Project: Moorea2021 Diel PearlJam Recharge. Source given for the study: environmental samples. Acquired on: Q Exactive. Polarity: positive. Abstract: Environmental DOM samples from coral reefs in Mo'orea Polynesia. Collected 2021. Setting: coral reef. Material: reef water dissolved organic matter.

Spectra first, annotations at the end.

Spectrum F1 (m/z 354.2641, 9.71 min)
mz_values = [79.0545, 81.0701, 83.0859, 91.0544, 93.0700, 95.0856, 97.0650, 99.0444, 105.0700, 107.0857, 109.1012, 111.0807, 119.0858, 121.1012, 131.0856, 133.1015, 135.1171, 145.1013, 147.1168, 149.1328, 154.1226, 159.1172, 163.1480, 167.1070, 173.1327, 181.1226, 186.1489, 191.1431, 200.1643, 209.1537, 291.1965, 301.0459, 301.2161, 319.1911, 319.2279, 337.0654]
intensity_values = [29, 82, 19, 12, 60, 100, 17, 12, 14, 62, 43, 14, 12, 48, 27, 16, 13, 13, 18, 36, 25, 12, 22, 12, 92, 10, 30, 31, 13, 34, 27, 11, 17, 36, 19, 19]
ion = ["C6H7+", "C6H9+", "C6H11+", "C7H7+", "C7H9+", "C7H11+", "C6H9O+", "C5H7O2+", "C8H9+", "C8H11+", "C8H13+", "C7H11O+", "C9H11+", "C9H13+", "C10H11+", "C10H13+", "C10H15+", "C11H13+", "C11H15+", "C11H17+", "C9H16NO+", "C12H15+", "C12H19+", "C10H15O2+", "C13H17+", "C11H17O2+", "C10H20NO2+", "C13H19O+", "C11H22NO2+", "C13H21O2+", "C18H27O3+", "", "C20H29O2+", "", "C20H31O3+", ""]
Spectrum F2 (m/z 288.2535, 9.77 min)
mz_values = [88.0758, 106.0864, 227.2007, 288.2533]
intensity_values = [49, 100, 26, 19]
ion = ["C4H10NO+", "C4H12NO2+", "C14H27O2+", "precursor"]
Spectrum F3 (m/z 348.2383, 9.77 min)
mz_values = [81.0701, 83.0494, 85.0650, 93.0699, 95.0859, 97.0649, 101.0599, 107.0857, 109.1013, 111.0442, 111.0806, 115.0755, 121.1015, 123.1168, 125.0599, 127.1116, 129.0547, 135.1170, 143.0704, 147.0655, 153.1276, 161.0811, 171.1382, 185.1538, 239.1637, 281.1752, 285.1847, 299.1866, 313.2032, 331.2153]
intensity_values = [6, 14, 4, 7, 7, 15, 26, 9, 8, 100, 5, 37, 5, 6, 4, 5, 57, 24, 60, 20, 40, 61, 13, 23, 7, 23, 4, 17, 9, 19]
ion = ["C6H9+", "C5H7O+", "C5H9O+", "C7H9+", "C7H11+", "C6H9O+", "C5H9O2+", "C8H11+", "C8H13+", "C6H7O2+", "C7H11O+", "C6H11O2+", "C9H13+", "C9H15+", "C7H9O2+", "C8H15O+", "C6H9O3+", "C10H15+", "C7H11O3+", "C6H11O4+", "C10H17O+", "C7H13O4+", "C10H19O2+", "C11H21O2+", "C14H23O3+", "C16H25O4+", "", "C16H27O5+", "", ""]
Spectrum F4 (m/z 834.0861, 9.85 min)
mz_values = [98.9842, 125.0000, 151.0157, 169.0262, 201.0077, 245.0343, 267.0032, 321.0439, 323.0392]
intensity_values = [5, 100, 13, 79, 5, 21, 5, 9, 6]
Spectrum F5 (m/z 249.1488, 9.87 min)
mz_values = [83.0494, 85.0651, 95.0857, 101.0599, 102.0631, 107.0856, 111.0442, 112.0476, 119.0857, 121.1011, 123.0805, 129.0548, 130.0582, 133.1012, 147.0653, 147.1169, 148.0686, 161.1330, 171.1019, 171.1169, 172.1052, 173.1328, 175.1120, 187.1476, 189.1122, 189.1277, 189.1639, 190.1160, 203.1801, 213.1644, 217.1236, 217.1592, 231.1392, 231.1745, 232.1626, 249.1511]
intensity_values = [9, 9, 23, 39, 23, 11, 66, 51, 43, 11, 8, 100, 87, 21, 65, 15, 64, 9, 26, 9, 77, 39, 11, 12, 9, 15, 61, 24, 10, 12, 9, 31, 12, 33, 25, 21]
ion = ["C5H7O+", "C5H9O+", "C7H11+", "C5H9O2+", "", "C8H11+", "C6H7O2+", "", "C9H11+", "C9H13+", "C8H11O+", "C6H9O3+", "", "C10H13+", "", "C11H15+", "", "C12H17+", "C9H15O3+", "C13H15+", "", "C13H17+", "C12H15O+", "C14H19+", "", "C13H17O+", "", "", "", "", "", "", "C15H19O2+", "", "", "precursor"]
Spectrum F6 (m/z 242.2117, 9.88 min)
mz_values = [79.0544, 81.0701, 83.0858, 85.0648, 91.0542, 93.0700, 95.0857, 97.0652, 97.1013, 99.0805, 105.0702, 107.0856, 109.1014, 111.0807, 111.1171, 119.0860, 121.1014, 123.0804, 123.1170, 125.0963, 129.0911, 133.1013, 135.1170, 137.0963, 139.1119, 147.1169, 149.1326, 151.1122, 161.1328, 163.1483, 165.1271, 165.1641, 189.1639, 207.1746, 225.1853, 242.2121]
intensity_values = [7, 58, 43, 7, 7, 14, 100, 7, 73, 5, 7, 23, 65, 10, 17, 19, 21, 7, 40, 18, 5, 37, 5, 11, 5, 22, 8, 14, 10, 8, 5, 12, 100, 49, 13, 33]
ion = ["C6H7+", "C6H9+", "C6H11+", "C5H9O+", "C7H7+", "C7H9+", "C7H11+", "C6H9O+", "C7H13+", "C6H11O+", "C8H9+", "C8H11+", "C8H13+", "C7H11O+", "C8H15+", "C9H11+", "C9H13+", "C8H11O+", "C9H15+", "C8H13O+", "C7H13O2+", "C10H13+", "", "", "C9H15O+", "C11H15+", "C11H17+", "", "C12H17+", "C12H19+", "C11H17O+", "C12H21+", "C14H21+", "C14H23O+", "C14H25O2+", "precursor"]
Spectrum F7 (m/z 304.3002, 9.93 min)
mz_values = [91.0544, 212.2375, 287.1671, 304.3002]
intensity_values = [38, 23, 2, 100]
ion = ["C7H7+", "C14H30N+", "", "precursor"]
Spectrum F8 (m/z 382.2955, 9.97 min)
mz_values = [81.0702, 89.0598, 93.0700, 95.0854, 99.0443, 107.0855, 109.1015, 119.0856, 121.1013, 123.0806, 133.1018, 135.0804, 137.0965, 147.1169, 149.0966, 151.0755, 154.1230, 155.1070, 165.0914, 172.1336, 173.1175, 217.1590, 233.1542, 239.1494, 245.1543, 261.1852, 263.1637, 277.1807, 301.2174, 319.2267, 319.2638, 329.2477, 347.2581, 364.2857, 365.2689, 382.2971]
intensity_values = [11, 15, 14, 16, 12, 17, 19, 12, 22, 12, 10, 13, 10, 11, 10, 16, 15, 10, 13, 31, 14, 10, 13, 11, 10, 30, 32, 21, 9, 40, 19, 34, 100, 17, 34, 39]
ion = ["C6H9+", "", "C7H9+", "C7H11+", "C5H7O2+", "C8H11+", "C8H13+", "C9H11+", "C9H13+", "C8H11O+", "C10H13+", "C9H11O+", "C9H13O+", "C11H15+", "C10H13O+", "C9H11O2+", "C9H16NO+", "C9H15O2+", "C10H13O2+", "C9H18NO2+", "C9H17O3+", "", "", "", "", "", "", "", "C20H29O2+", "C20H31O3+", "C21H35O2+", "C22H33O2+", "C22H35O3+", "C22H38NO3+", "C22H37O4+", "precursor"]
Spectrum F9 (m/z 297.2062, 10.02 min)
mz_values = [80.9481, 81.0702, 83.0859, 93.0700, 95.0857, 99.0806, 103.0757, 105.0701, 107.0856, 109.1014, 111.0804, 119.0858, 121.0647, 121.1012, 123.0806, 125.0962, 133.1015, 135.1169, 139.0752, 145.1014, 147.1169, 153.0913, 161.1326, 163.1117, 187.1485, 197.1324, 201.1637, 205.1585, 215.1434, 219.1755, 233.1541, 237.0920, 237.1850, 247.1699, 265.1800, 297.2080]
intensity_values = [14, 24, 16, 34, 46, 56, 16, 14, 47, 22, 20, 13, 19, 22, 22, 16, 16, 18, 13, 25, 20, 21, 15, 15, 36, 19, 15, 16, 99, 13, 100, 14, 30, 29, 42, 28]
ion = ["", "C6H9+", "C6H11+", "C7H9+", "C7H11+", "C6H11O+", "C5H11O2+", "C8H9+", "C8H11+", "C8H13+", "C7H11O+", "C9H11+", "C8H9O+", "C9H13+", "C8H11O+", "C8H13O+", "C10H13+", "C10H15+", "C8H11O2+", "C11H13+", "C11H15+", "C9H13O2+", "C12H17+", "C11H15O+", "C14H19+", "C15H17+", "C15H21+", "C14H21O+", "C15H19O+", "C15H23O+", "C15H21O2+", "", "C15H25O2+", "C16H23O2+", "C16H25O3+", "precursor"]
Spectrum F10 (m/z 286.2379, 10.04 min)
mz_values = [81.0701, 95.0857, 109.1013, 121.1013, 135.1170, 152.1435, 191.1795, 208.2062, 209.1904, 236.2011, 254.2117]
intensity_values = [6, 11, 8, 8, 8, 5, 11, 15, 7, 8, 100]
ion = ["C6H9+", "C7H11+", "C8H13+", "C9H13+", "C10H15+", "C10H18N+", "C14H23+", "C14H26N+", "C14H25O+", "C15H26NO+", "C15H28NO2+"]
Spectrum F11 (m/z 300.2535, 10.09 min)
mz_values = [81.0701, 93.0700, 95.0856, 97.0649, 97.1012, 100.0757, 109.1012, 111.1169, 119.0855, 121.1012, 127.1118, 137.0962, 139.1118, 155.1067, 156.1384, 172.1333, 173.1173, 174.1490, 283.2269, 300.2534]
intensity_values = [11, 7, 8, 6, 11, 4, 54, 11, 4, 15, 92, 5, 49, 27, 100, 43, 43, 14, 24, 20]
ion = ["C6H9+", "C7H9+", "C7H11+", "C6H9O+", "C7H13+", "C5H10NO+", "C8H13+", "C8H15+", "C9H11+", "C9H13+", "C8H15O+", "C9H13O+", "C9H15O+", "C9H15O2+", "C9H18NO+", "C9H18NO2+", "C9H17O3+", "C9H20NO2+", "C17H31O3+", "precursor"]
Spectrum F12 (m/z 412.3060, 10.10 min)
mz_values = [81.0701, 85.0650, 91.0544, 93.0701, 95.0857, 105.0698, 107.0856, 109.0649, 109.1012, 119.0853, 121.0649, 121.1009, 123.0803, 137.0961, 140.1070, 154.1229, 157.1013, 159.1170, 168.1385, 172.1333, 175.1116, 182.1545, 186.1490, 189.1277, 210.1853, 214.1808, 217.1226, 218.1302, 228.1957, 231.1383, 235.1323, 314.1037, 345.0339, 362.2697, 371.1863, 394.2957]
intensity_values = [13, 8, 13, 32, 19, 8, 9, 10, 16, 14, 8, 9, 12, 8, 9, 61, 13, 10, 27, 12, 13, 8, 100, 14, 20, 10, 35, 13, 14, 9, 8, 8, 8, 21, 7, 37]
ion = ["C6H9+", "C5H9O+", "C7H7+", "C7H9+", "C7H11+", "C8H9+", "C8H11+", "C7H9O+", "C8H13+", "C9H11+", "C8H9O+", "C9H13+", "C8H11O+", "C9H13O+", "C8H14NO+", "C9H16NO+", "C12H13+", "C12H15+", "C10H18NO+", "C9H18NO2+", "C12H15O+", "C11H20NO+", "C10H20NO2+", "C13H17O+", "C13H24NO+", "C12H24NO2+", "C14H17O2+", "C14H18O2+•", "C13H26NO2+", "", "", "", "", "C22H36NO3+", "", "C23H40NO4+"]
Spectrum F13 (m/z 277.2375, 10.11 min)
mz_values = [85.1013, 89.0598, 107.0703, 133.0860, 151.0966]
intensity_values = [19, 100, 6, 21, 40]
ion = ["C6H13+", "", "C4H11O3+", "", "C6H15O4+"]
Spectrum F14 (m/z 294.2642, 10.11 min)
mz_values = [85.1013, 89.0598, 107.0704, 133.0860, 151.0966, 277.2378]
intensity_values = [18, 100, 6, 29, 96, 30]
ion = ["C6H13+", "", "C4H11O3+", "", "C6H15O4+", "C15H33O4+"]
Spectrum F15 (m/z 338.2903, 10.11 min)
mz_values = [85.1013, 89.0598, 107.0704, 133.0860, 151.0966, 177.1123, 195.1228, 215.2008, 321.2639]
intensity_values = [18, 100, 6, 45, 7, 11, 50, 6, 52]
ion = ["C6H13+", "", "C4H11O3+", "", "C6H15O4+", "", "C8H19O5+", "", "C17H37O5+"]
Spectrum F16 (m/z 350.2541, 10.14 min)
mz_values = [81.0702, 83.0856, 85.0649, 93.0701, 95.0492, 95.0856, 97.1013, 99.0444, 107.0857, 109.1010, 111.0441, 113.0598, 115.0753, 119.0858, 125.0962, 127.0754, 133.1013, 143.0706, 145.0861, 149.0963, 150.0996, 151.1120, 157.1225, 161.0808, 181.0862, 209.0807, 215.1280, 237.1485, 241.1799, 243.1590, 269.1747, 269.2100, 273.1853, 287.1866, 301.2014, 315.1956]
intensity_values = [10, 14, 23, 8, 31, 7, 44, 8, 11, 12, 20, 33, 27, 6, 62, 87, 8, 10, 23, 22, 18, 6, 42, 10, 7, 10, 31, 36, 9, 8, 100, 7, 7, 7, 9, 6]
ion = ["C6H9+", "C6H11+", "C5H9O+", "C7H9+", "C6H7O+", "C7H11+", "C7H13+", "C5H7O2+", "C8H11+", "C8H13+", "C6H7O2+", "C6H9O2+", "C6H11O2+", "C9H11+", "C8H13O+", "C7H11O2+", "C10H13+", "C7H11O3+", "C7H13O3+", "C10H13O+", "", "C10H15O+", "C9H17O2+", "C7H13O4+", "C10H13O3+", "", "", "C14H21O3+", "C14H25O3+", "", "C15H25O4+", "", "", "C15H27O5+", "C16H29O5+", ""]
Spectrum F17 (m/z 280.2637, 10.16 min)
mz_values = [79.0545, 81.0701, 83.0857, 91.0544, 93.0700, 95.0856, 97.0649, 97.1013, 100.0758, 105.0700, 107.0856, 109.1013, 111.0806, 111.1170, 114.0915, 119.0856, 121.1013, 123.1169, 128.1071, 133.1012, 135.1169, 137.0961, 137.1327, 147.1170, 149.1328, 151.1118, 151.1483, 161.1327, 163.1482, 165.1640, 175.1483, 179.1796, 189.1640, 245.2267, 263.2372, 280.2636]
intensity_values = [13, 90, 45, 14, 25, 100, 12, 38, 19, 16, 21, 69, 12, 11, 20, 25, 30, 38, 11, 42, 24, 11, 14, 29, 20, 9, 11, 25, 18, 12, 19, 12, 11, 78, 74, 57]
ion = ["C6H7+", "C6H9+", "C6H11+", "C7H7+", "C7H9+", "C7H11+", "C6H9O+", "C7H13+", "C5H10NO+", "C8H9+", "C8H11+", "C8H13+", "C7H11O+", "C8H15+", "C6H12NO+", "C9H11+", "C9H13+", "C9H15+", "C7H14NO+", "C10H13+", "C10H15+", "C9H13O+", "C10H17+", "C11H15+", "C11H17+", "C10H15O+", "C11H19+", "", "C12H19+", "C12H21+", "", "C13H23+", "", "C18H29+", "C18H31O+", "precursor"]
Spectrum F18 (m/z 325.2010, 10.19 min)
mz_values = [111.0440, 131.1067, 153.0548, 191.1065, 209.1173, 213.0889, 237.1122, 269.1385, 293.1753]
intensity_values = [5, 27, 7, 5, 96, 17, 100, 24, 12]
ion = ["C6H7O2+", "C7H15O2+", "C8H9O3+", "C12H15O2+", "C12H17O3+", "", "C13H17O4+", "C14H21O5+", "C17H25O4+"]

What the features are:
F1 (354.2641): Composition C20H36NO4+; not identified further. Estimated probability 0.99.
F2 (288.2535): [M+H]+ of C16H33NO3: Lauryl diethanolamide, CCCCCCCCCCCC(=O)N(CCO)CCO, or an isomer much like it. Likely class: Fatty Acyls.
F3 (348.2383): Likely formula C17H30O6 ([M+NH4]+, ion C17H34NO6+). Likely class: Fatty Acyls. Estimated probability 1.00.
F4 (834.0861): Unknown.
F5 (249.1488): Composition C15H21O3+; not identified further.
F6 (242.2117): Composition C14H28NO2+; not identified further. Estimated probability 1.00.
F7 (304.3002): [M]+ of C21H38N: Benzododecinium, CCCCCCCCCCCC[N+](C)(C)Cc1ccccc1, or an isomer much like it. Likely class: Benzene and substituted derivatives.
Ranked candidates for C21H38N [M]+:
Benzododecinium, CCCCCCCCCCCC[N+](C)(C)Cc1ccccc1, p=0.95
not listed, p=0.05
F8 (382.2955): Composition C22H40NO4+; not identified further. Estimated probability 1.00.
F9 (297.2062): Composition C17H29O4+; not identified further.
F10 (286.2379): Composition C16H32NO3+; not identified further.
F11 (300.2535): Composition C17H34NO3+; not identified further.
F12 (412.3060): Likely formula C23H41NO5 ([M+H]+, ion C23H42NO5+). Estimated probability 0.86.
F13 (277.2375): Composition C15H33O4+; not identified further. Likely class: Organooxygen compounds.
F14 (294.2642): Likely formula C15H32O4 ([M+NH4]+, ion C15H36NO4+). Likely class: Organooxygen compounds.
Ranked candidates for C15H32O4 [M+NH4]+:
2-[2-(2-nonoxyethoxy)ethoxy]ethanol, CCCCCCCCCOCCOCCOCCO, p=0.45
2-[2-[2-(7-methyloctoxy)ethoxy]ethoxy]ethanol, CC(C)CCCCCCOCCOCCOCCO, p=0.04
not listed, p=0.51
F15 (338.2903): Likely formula C17H36O5 ([M+NH4]+, ion C17H40NO5+). Likely class: Organooxygen compounds. Estimated probability 1.00.
Ranked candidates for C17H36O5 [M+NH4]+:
2-[2-[2-(2-nonoxyethoxy)ethoxy]ethoxy]ethanol, CCCCCCCCCOCCOCCOCCOCCO, p=0.34
2-[2-[2-[2-(7-methyloctoxy)ethoxy]ethoxy]ethoxy]ethanol, CC(C)CCCCCCOCCOCCOCCOCCO, p=0.06
not listed, p=0.60
F16 (350.2541): Likely formula C17H32O6 ([M+NH4]+, ion C17H36NO6+).
F17 (280.2637): Composition C18H34NO+; not identified further. Likely class: Fatty Acyls.
F18 (325.2010): Likely formula C18H28O5 ([M+H]+, ion C18H29O5+).
